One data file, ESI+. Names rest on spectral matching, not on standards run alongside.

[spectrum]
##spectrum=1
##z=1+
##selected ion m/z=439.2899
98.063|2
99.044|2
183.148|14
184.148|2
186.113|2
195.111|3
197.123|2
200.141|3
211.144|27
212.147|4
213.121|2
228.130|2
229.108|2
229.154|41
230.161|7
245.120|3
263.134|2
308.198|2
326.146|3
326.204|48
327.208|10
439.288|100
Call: Ion C22H39N4O5+, likely [M+H]+ of C22H38N4O5; structure open. Class: Polypeptides. Confidence 0.96. Eluted at 2.9 min.
Structure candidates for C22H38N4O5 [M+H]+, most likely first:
- CC(C)CC(N)C(=O)N1CCCC1C(=O)N1CCCC1C(=O)NC(CC(C)C)C(=O)O: 0.09
- CCC(C)C(N)C(=O)N1CCCC1C(=O)N1CCCC1C(=O)NC(CC(C)C)C(=O)O (in silico): 0.07
- CCC(C)C(NC(=O)C1CCCN1C(=O)C1CCCN1C(=O)C(N)CC(C)C)C(=O)O (in silico): 0.04
- CCC(C)C(N)C(=O)N1CCCC1C(=O)N1CCCC1C(=O)NC(C(=O)O)C(C)CC (in silico): 0.04
- other: 0.76

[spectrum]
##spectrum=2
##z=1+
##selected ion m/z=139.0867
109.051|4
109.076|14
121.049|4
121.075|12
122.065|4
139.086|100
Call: Ion C7H11N2O+, likely [M+H]+ of C7H10N2O; structure open. Confidence 0.90. Eluted at 2.6 min.
Structure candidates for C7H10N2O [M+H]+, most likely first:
- (3,4-diaminophenyl)methanol, Nc1ccc(CO)cc1N: 0.28
- (1-ethenyl-5-methylpyrazol-4-yl)methanol, C=Cn1ncc(CO)c1C: 0.07
- (3-amino-2-methyl-4-pyridinyl)methanol, Cc1nccc(CO)c1N: 0.05
- other: 0.60

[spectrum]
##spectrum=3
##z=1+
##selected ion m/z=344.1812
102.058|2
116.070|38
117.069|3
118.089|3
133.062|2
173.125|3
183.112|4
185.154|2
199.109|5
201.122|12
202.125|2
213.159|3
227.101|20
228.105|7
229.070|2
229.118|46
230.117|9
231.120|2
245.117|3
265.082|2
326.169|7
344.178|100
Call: Ion C15H26N3O6+, likely [M+H]+ of C15H25N3O6; structure open. Confidence 0.91. Eluted at 0.8 min.

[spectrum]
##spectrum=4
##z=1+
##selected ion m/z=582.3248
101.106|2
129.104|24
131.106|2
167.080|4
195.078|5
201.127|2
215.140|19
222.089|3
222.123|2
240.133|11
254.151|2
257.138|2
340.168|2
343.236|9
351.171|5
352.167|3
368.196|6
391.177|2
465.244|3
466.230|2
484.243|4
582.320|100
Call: Ion C26H44N7O8+, likely [M+H]+ of C26H43N7O8; structure open. Class: Polypeptides. Confidence 0.91. Eluted at 1.7 min.
Structure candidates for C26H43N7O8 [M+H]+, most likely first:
- CC(C)C(NC(=O)C1CCCN1C(=O)C(CCCCN)NC(=O)C(CCC(N)=O)NC(=O)C1CCC(=O)N1)C(=O)O (in silico): 0.17
- other: 0.83

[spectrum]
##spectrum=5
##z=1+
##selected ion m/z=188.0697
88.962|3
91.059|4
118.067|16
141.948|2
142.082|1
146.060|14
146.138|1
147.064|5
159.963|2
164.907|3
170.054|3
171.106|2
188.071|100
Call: Ion formula C11H10NO2+; adduct and structure open. Confidence 0.98. Eluted at 1.0 min.

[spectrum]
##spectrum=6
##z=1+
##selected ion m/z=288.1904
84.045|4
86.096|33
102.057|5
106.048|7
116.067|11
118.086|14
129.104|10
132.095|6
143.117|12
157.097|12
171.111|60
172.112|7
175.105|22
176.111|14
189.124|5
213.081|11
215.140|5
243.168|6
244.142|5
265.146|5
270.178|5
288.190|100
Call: Ion C13H26N3O4+, likely [M+H]+ of C13H25N3O4; structure open. Confidence 0.94. Eluted at 2.2 min.
Structure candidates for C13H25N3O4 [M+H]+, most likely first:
- Ile-Gly-Val, CCC(C)C(N)C(=O)NCC(=O)NC(C(=O)O)C(C)C: 0.05
- Leu-Gly-Val, CC(C)CC(N)C(=O)NCC(=O)NC(C(=O)O)C(C)C: 0.05
- other: 0.90

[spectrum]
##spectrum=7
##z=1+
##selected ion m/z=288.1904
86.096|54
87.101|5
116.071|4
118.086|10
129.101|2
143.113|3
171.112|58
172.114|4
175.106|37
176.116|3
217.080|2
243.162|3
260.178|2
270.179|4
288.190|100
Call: Ion C13H26N3O4+, likely [M+H]+ of C13H25N3O4; structure open. Class: Polypeptides. Confidence 0.97. Eluted at 2.2 min.
Structure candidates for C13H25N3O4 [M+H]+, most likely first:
- Leu-Gly-Val, CC(C)CC(N)C(=O)NCC(=O)NC(C(=O)O)C(C)C: 0.28
- Ile-Gly-Val, CCC(C)C(N)C(=O)NCC(=O)NC(C(=O)O)C(C)C: 0.17
- other: 0.55

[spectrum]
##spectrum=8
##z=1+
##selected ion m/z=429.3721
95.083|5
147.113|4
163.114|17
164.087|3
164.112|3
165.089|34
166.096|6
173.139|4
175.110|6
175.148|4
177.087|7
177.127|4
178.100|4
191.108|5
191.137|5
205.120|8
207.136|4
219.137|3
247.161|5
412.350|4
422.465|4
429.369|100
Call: Ion formula C29H49O2+; adduct and structure open. Confidence 0.92. Eluted at 9.6 min.

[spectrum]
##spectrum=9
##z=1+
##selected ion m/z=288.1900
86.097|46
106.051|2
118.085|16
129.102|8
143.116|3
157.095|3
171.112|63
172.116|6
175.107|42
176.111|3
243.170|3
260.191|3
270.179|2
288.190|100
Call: Ion C13H26N3O4+, likely [M+H]+ of C13H25N3O4; structure open. Class: Polypeptides. Confidence 0.97. Eluted at 2.2 min.
Structure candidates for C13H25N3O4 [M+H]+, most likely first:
- Leu-Gly-Val, CC(C)CC(N)C(=O)NCC(=O)NC(C(=O)O)C(C)C: 0.28
- Ile-Gly-Val, CCC(C)C(N)C(=O)NCC(=O)NC(C(=O)O)C(C)C: 0.17
- other: 0.55

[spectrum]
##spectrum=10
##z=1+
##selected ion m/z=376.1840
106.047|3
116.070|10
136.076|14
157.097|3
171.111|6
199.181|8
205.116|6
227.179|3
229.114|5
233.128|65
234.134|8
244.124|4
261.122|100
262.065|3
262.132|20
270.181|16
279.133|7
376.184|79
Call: Ion C19H26N3O5+, likely [M+H]+ of C19H25N3O5; structure open. Confidence 0.91. Eluted at 1.9 min.
Structure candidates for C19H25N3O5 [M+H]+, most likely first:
- Pro-Tyr-Pro, O=C(NC(Cc1ccc(O)cc1)C(=O)N1CCCC1C(=O)O)C1CCCN1: 0.34
- NC(Cc1ccc(OC(=O)C2CCCN2)cc1)C(=O)OC(=O)C1CCCN1: 0.18
- Tyr-Pro-Pro, NC(Cc1ccc(O)cc1)C(=O)N1CCCC1C(=O)N1CCCC1C(=O)O: 0.03
- other: 0.45

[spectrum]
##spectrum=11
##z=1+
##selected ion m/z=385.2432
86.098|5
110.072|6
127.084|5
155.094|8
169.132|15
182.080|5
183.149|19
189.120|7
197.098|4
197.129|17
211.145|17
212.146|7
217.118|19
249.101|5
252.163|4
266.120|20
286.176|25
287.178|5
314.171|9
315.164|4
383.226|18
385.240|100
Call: Ion C18H33N4O5+, likely [M+H]+ of C18H32N4O5; structure open. Class: Polypeptides. Confidence 0.94. Eluted at 2.2 min.

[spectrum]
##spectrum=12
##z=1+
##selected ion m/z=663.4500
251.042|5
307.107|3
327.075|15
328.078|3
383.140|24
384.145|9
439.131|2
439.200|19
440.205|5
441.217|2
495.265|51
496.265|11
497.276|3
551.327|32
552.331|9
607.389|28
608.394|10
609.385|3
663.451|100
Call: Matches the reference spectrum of Tris(2,4-di-tert-butylphenyl)phosphate. Formula C42H63O4P, ion [M+H]+, structure CC(C)(C)c1ccc(OP(=O)(Oc2ccc(C(C)(C)C)cc2C(C)(C)C)Oc2ccc(C(C)(C)C)cc2C(C)(C)C)c(C(C)(C)C)c1. (Organic phosphoric acids and derivatives). Eluted at 9.0 min.

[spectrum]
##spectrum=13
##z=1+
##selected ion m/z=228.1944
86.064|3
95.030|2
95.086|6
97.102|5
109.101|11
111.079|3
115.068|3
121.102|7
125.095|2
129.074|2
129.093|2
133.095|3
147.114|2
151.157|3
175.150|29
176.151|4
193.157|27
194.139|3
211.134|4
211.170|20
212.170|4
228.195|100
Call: Ion formula C13H26NO2+; adduct and structure open. Confidence 0.98. Eluted at 4.5 min.

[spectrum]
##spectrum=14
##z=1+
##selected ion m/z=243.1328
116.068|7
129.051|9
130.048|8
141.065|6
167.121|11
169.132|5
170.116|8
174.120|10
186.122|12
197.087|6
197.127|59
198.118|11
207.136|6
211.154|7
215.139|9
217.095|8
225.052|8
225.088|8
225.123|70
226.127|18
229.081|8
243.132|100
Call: Ion formula C11H19N2O4+; adduct and structure open. Confidence 0.95. Eluted at 2.2 min.

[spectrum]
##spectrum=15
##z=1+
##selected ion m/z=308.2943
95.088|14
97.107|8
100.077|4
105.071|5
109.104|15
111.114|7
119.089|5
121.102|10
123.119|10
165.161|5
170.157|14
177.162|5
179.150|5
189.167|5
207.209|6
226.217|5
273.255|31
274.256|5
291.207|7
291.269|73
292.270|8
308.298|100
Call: Ion formula C20H38NO+; adduct and structure open. Confidence 0.91. Eluted at 7.4 min.

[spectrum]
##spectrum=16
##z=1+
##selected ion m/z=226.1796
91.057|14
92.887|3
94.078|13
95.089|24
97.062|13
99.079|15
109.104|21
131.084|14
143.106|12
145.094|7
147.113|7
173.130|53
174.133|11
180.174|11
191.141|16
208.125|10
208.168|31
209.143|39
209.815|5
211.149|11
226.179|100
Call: Ion formula C13H24NO2+; adduct and structure open. Confidence 0.93. Eluted at 7.6 min.
Structure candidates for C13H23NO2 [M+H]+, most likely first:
- NCC1(CC(=O)O)CCC2CCCCC2C1: 0.16
- NCC1(CC(=O)O)CCCC2CCCCC21: 0.07
- other: 0.77

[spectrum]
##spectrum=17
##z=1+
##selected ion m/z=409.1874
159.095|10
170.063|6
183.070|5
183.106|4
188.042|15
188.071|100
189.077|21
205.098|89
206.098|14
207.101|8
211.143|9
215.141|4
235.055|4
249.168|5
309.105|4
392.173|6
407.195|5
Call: Ion formula C22H25N4O4+; adduct and structure open. Class: Indoles and derivatives. Confidence 0.98. Eluted at 1.3 min.

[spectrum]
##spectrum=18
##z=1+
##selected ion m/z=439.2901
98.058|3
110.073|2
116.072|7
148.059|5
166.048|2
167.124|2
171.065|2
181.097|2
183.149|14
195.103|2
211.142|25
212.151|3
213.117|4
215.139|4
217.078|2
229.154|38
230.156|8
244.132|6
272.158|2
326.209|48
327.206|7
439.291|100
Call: Ion C22H39N4O5+, likely [M+H]+ of C22H38N4O5; structure open. Class: Polypeptides. Confidence 0.94. Eluted at 2.9 min.
Structure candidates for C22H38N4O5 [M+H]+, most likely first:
- CC(C)CC(N)C(=O)N1CCCC1C(=O)N1CCCC1C(=O)NC(CC(C)C)C(=O)O: 0.09
- CCC(C)C(N)C(=O)N1CCCC1C(=O)N1CCCC1C(=O)NC(CC(C)C)C(=O)O (in silico): 0.07
- CCC(C)C(NC(=O)C1CCCN1C(=O)C1CCCN1C(=O)C(N)CC(C)C)C(=O)O (in silico): 0.04
- CCC(C)C(N)C(=O)N1CCCC1C(=O)N1CCCC1C(=O)NC(C(=O)O)C(C)CC (in silico): 0.04
- other: 0.76

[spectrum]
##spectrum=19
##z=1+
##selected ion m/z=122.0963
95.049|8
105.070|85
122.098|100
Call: Ion formula C8H12N+; adduct and structure open. Class: Benzene and substituted derivatives. Confidence 1.00. Eluted at 0.9 min.

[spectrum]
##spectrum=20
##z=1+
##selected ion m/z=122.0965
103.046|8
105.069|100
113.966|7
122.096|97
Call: Ion formula C8H12N+; adduct and structure open. Confidence 1.00. Eluted at 0.9 min.

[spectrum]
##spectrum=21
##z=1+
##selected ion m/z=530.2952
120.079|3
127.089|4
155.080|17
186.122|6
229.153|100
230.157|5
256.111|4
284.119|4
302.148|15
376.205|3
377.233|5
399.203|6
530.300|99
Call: Ion C27H40N5O6+, likely [M+H]+ of C27H39N5O6; structure open. Class: Polypeptides. Confidence 0.95. Eluted at 3.3 min.
Structure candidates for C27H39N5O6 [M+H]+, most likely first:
- CCC(C)C(NC(=O)C1CCCN1C(=O)C(Cc1ccccc1)NC(=O)C1CCCN1C(=O)CN)C(=O)O: 0.45
- CC(C)CC(NC(=O)C1CCCN1C(=O)C(Cc1ccccc1)NC(=O)C1CCCN1C(=O)CN)C(=O)O: 0.14
- other: 0.41

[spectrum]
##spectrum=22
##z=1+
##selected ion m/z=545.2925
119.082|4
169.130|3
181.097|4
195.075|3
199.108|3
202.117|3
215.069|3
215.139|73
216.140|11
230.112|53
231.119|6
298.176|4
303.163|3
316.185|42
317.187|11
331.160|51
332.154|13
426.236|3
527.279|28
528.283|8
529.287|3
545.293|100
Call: Ion C23H41N6O9+, likely [M+H]+ of C23H40N6O9; structure open. Class: Carboxylic acids and derivatives. Confidence 0.95. Eluted at 1.9 min.
Structure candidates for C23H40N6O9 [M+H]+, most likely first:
- CC(C)C(NC(=O)C1CCCN1C(=O)C(NC(=O)C(CCC(N)=O)NC(=O)C(N)C(C)O)C(C)O)C(=O)O (in silico): 0.22
- other: 0.78

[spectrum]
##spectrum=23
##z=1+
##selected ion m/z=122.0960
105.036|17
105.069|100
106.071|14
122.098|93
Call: Ion formula C8H12N+; adduct and structure open. Confidence 1.00. Eluted at 0.9 min.

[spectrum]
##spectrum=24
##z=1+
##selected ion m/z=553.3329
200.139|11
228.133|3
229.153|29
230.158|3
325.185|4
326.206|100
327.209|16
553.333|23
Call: Ion C26H45N6O7+, likely [M+H]+ of C26H44N6O7; structure open. Class: Polypeptides. Confidence 0.98. Eluted at 3.0 min.
Structure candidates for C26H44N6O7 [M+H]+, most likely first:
- CCC(C)C(NC(=O)C(N)CC(N)=O)C(=O)N1CCCC1C(=O)N1CCCC1C(=O)NC(CC(C)C)C(=O)O: 0.30
- CCC(C)C(NC(=O)C1CCCN1C(=O)C1CCCN1C(=O)C(NC(=O)C(N)CC(N)=O)C(C)CC)C(=O)O (in silico): 0.08
- other: 0.62

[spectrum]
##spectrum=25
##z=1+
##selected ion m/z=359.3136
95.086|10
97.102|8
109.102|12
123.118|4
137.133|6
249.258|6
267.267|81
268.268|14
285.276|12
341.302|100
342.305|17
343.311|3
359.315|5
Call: Ion formula C21H43O4+; adduct and structure open. Class: Glycerolipids. Confidence 1.00. Eluted at 7.9 min.

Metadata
Acquired on: maXis
Run type: blank
Data set: Staphylococcus healthy skin isolates
Repository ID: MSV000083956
